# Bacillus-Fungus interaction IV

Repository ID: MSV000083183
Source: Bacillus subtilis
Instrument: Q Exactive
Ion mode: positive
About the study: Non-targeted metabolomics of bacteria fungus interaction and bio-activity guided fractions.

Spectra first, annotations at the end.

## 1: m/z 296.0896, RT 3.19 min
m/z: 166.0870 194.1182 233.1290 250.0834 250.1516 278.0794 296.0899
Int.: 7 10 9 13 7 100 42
label: [C9H12NO2+] - - [C14H13NNaO2+ (loss of CH2O2)] - [C15H13NNaO3+ (loss of H2O)] [C15H15NNaO4+ precursor]
## 2: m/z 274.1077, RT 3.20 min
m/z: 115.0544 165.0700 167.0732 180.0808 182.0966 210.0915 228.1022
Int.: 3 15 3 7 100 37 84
label: - [C13H9+] - [C13H10N+ (loss of C2H6O4)] [C13H12N+ (loss of C2H4O4)] [C14H12NO+ (loss of CH2O2 + H2O)] [C14H14NO2+ (loss of CH2O2)]
## 3: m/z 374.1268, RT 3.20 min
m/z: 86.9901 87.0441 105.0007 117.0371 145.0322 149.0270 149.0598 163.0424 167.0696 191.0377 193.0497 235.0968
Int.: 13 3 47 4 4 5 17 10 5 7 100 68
label: [C3H3OS+] - [C3H5O2S+] - - [C5H9O3S+] [C9H9O2+] [C6H11O3S+] [C9H11O3+] [C7H11O4S+] [C10H9O4+] [C13H15O4+]
## 4: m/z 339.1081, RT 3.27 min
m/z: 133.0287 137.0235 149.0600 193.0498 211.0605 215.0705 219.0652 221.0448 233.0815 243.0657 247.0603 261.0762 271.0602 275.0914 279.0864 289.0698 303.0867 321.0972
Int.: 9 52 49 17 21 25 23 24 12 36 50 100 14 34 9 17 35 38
label: [C8H5O2+] [C7H5O3+] [C9H9O2+] [C10H9O4+] [C10H11O5+] [C13H11O3+] [C12H11O4+] [C11H9O5+] [C13H13O4+] [C14H11O4+ (loss of C2H8O4)] [C13H11O5+ (loss of C3H8O3)] [C14H13O5+ (loss of C2H6O3)] [C15H11O5+ (loss of CH8O3)] [C15H15O5+ (loss of CH2O2 + H2O)] [C14H15O6+ (loss of C2H4O2)] [C15H13O6+ (loss of CH6O2)] [C16H15O6+ (loss of 2 H2O)] [C16H17O7+ (loss of H2O)]
## 5: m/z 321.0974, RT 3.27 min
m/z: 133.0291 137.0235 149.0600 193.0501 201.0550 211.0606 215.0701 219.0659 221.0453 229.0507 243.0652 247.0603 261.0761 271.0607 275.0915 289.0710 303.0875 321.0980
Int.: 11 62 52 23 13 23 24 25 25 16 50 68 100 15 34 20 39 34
label: [C8H5O2+] [C7H5O3+] [C9H9O2+] [C10H9O4+] [C12H9O3+] [C10H11O5+] [C13H11O3+] [C12H11O4+] [C11H9O5+] [C13H9O4+ (loss of C3H8O3)] [C14H11O4+ (loss of C2H6O3)] [C13H11O5+ (loss of C3H6O2)] [C14H13O5+ (loss of C2H4O2)] [C15H11O5+ (loss of CH6O2)] [C15H15O5+ (loss of CH2O2)] [C15H13O6+ (loss of CH4O)] [C16H15O6+ (loss of H2O)] [C16H17O7+ precursor]
## 6: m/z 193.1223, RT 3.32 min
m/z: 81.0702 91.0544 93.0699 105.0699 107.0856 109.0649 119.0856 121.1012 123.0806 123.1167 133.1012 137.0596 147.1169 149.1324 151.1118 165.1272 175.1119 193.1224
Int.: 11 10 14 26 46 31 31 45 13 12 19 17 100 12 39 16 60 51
label: [C6H9+] [C7H7+] [C7H9+] [C8H9+ (loss of C4H8O2)] [C8H11+ (loss of C4H6O2)] [C7H9O+ (loss of C5H8O)] [C9H11+ (loss of C3H6O2)] [C9H13+ (loss of C3H4O2)] [C8H11O+ (loss of C4H6O)] [C9H15+ (loss of C3H2O2)] [C10H13+ (loss of C2H4O2)] [C8H9O2+ (loss of C4H8)] [C11H15+ (loss of CH2O2)] [C11H17+ (loss of CO2)] [C10H15O+ (loss of C2H2O)] [C11H17O+ (loss of CO)] [C12H15O+ (loss of H2O)] [C12H17O2+ precursor]
## 7: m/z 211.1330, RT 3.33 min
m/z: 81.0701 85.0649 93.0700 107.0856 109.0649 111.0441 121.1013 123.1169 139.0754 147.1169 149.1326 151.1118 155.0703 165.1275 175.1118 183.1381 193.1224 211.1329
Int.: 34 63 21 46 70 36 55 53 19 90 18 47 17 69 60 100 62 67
label: [C6H9+] [C5H9O+] [C7H9+] [C8H11+] [C7H9O+] [C6H7O2+] [C9H13+ (loss of C3H6O3)] [C9H15+ (loss of C3H4O3)] [C8H11O2+ (loss of C4H8O)] [C11H15+ (loss of CH2O2 + H2O)] [C11H17+ (loss of CH2O3)] [C10H15O+ (loss of C2H4O2)] [C8H11O3+ (loss of C4H8)] [C11H17O+ (loss of CH2O2)] [C12H15O+ (loss of 2 H2O)] - [C12H17O2+ (loss of H2O)] [C12H19O3+ precursor]
## 8: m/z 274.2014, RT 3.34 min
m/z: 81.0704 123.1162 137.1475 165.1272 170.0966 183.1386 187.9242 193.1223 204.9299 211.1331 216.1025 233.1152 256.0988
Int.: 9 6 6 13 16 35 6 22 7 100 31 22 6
label: [C6H9+] [C9H15+] - [C11H17O+] - [C11H19O2+ (loss of C3H9NO2)] - [C12H17O2+ (loss of C2H11NO2)] - [C12H19O3+ (loss of C2H9NO)] - - -
## 9: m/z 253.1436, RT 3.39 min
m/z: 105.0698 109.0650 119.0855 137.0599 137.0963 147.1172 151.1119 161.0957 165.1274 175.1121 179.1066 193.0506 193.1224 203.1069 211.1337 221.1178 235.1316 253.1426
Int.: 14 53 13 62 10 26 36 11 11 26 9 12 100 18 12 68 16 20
label: [C8H9+] [C7H9O+] [C9H11+] [C8H9O2+] [C9H13O+] [C11H15+] [C10H15O+] [C11H13O+ (loss of C3H8O3)] [C11H17O+ (loss of C3H4O3)] [C12H15O+ (loss of C2H6O3)] [C11H15O2+ (loss of C3H6O2)] - [C12H17O2+ (loss of C2H4O2)] [C13H15O2+ (loss of CH6O2)] [C12H19O3+ (loss of C2H2O)] [C13H17O3+ (loss of CH4O)] - [C14H21O4+ precursor]
## 10: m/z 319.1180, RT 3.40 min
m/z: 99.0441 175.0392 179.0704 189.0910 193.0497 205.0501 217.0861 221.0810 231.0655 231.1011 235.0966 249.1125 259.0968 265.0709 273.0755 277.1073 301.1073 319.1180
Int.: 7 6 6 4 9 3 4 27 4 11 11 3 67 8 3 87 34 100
label: [C5H7O2+] [C10H7O3+] [C10H11O3+] [C12H13O2+] [C10H9O4+] - [C13H13O3+] [C12H13O4+ (loss of C5H6O2)] [C13H11O4+ (loss of C4H8O2)] [C14H15O3+ (loss of C3H4O3)] [C13H15O4+ (loss of C4H4O2)] - [C15H15O4+ (loss of C2H4O2)] [C13H13O6+ (loss of C4H6)] - [C15H17O5+ (loss of C2H2O)] [C17H17O5+ (loss of H2O)] [C17H19O6+ precursor]
## 11: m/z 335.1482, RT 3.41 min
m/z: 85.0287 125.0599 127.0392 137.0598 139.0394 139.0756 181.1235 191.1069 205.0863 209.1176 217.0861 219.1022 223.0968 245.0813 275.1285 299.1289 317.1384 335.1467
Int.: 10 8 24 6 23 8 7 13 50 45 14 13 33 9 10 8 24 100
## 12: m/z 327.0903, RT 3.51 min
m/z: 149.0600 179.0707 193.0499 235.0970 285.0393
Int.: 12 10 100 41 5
label: [C9H9O2+] [C10H11O3+] [C10H9O4+] [C13H15O4+ (loss of C2H4O2S)] -

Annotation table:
1 (296.0896): Ion formula C15H15NNaO4+; adduct and structure open. Another ion of the same compound would help confirm this.
2 (274.1077): Likely formula C15H15NO4 ([M+H]+, ion C15H16NO4+).
3 (374.1268): Ion formula C16H24NO7S+; adduct and structure open. Class: Organooxygen compounds.
4 (339.1081): Ion formula C16H19O8+; adduct and structure open. Class: Benzopyrans.
5 (321.0974): Ion formula C16H17O7+; adduct and structure open. Class: Benzopyrans. Possibly an in-source product of 4.
6 (193.1223): Ion formula C12H17O2+; adduct and structure open. Possibly an in-source product of 7.
7 (211.1330): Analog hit: 2-(6-hydroxy-6-methyloctyl)-2H-furan-5-one | CCC(C)(O)CCCCCC1C=CC(=O)O1 | [M+H-H2O]+ | delta +1.9793 | +O -CH2. That gives C12H19O3+. The scaffold is a hypothesis. May be an in-source fragment of 8.
8 (274.2014): Likely formula C14H24O4 ([M+NH4]+, ion C14H28NO4+).
9 (253.1436): Ion formula C14H21O4+; adduct and structure open.
10 (319.1180): Likely formula C17H18O6 ([M+H]+, ion C17H19O6+).
11 (335.1482): Not annotated.
12 (327.0903): Likely formula C15H18O6S ([M+H]+, ion C15H19O6S+).
